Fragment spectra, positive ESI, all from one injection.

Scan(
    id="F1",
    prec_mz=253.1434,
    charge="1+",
    ms2=[(253.145, 470, "C14H21O4+ (precursor)"), (235.133, 999, "C14H19O3+"), (217.123, 533, "C14H17O2+"), (207.138, 638, "C13H19O2+"), (189.127, 450, "C13H17O+"), (175.112, 444, "C12H15O+"), (125.096, 424, "C8H13O+"), (123.080, 554, "C8H11O+"), (119.086, 376, "C9H11+"), (107.086, 545, "C8H11+")]
)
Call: C14H21O4+; most likely C14H20O4 as [M+H]+. No structure assigned. Retention 370 s.

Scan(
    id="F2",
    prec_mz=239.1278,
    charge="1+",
    ms2=[(239.128, 999, "C13H19O4+ (precursor)"), (221.153, 764), (221.118, 916, "C13H17O3+"), (179.107, 653, "C11H15O2+"), (175.112, 650, "C12H15O+"), (137.096, 889, "C9H13O+"), (125.096, 739, "C8H13O+"), (121.101, 765), (107.086, 697, "C8H11+"), (95.086, 631, "C7H11+")]
)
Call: C13H19O4+; most likely C13H18O4 as [M+H]+. No structure assigned. Retention 379 s.

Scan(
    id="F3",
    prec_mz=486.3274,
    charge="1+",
    ms2=[(351.201, 173), (175.097, 165, "C8H15O4+"), (157.086, 56, "C8H13O3+"), (133.086, 160, "C6H13O3+"), (131.070, 171, "C6H11O3+"), (113.060, 126, "C6H9O2+"), (95.049, 54, "C6H7O+"), (89.060, 185, "C4H9O2+"), (87.044, 999, "C4H7O2+")]
)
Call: C22H48NO10+; most likely C22H44O10 as [M+NH4]+. No structure assigned. Retention 372 s.

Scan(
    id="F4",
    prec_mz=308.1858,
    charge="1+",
    ms2=[(308.186, 374, "C17H26NO4+ (precursor)"), (291.159, 198, "C17H23O4+"), (273.148, 332, "C17H21O3+"), (255.138, 180, "C17H19O2+"), (249.112, 309, "C14H17O4+"), (237.127, 45, "C17H17O+"), (165.091, 223, "C10H13O2+"), (161.096, 60, "C11H13O+"), (147.080, 298, "C10H11O+"), (85.029, 999, "C4H5O2+")]
)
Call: Ion formula C17H26NO4+; adduct and structure open. Retention 373 s.

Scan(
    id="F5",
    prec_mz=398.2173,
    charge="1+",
    ms2=[(381.192, 401), (381.154, 703), (363.181, 999, "C20H27O6+"), (363.143, 977), (345.170, 722, "C20H25O5+"), (335.149, 528, "C18H23O6+"), (317.175, 578, "C19H25O4+"), (317.138, 555, "C18H21O5+"), (299.164, 453, "C19H23O3+"), (131.070, 874, "C6H11O3+")]
)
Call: C20H32NO7+; most likely C20H28O7 as [M+NH4]+. No structure assigned. Retention 380 s.

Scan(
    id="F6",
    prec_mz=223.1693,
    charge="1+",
    ms2=[(191.107, 549), (163.112, 999, "C11H15O+"), (163.075, 821), (149.096, 558, "C10H13O+"), (145.101, 776, "C11H13+"), (135.080, 813, "C9H11O+"), (121.101, 933), (107.086, 922, "C8H11+"), (95.086, 531, "C7H11+"), (93.070, 596, "C7H9+")]
)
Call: Ion formula C14H23O2+; adduct and structure open. Retention 376 s.

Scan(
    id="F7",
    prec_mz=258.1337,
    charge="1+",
    ms2=[(241.107, 399, "C12H17O5+"), (223.097, 682, "C12H15O4+"), (209.081, 135, "C11H13O4+"), (191.070, 271, "C11H11O3+"), (172.956, 268), (167.070, 454, "C9H11O3+"), (163.075, 999, "C10H11O2+"), (139.075, 69, "C8H11O2+"), (135.080, 337, "C9H11O+"), (107.086, 136, "C8H11+")]
)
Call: Ion formula C12H20NO5+; adduct and structure open. Retention 382 s.

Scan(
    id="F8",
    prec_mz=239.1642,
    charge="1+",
    ms2=[(239.164, 648, "C14H23O3+ (precursor)"), (221.153, 999, "C14H21O2+"), (221.118, 642), (193.159, 909, "C13H21O+"), (179.107, 644, "C11H15O2+"), (137.096, 785, "C9H13O+"), (125.096, 707, "C8H13O+"), (109.065, 870, "C7H9O+"), (97.065, 613, "C6H9O+"), (95.086, 622, "C7H11+")]
)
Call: Ion formula C14H23O3+; adduct and structure open. Retention 370 s.

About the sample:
Source given for the study: environmental samples
Acquired on: Q Exactive
Study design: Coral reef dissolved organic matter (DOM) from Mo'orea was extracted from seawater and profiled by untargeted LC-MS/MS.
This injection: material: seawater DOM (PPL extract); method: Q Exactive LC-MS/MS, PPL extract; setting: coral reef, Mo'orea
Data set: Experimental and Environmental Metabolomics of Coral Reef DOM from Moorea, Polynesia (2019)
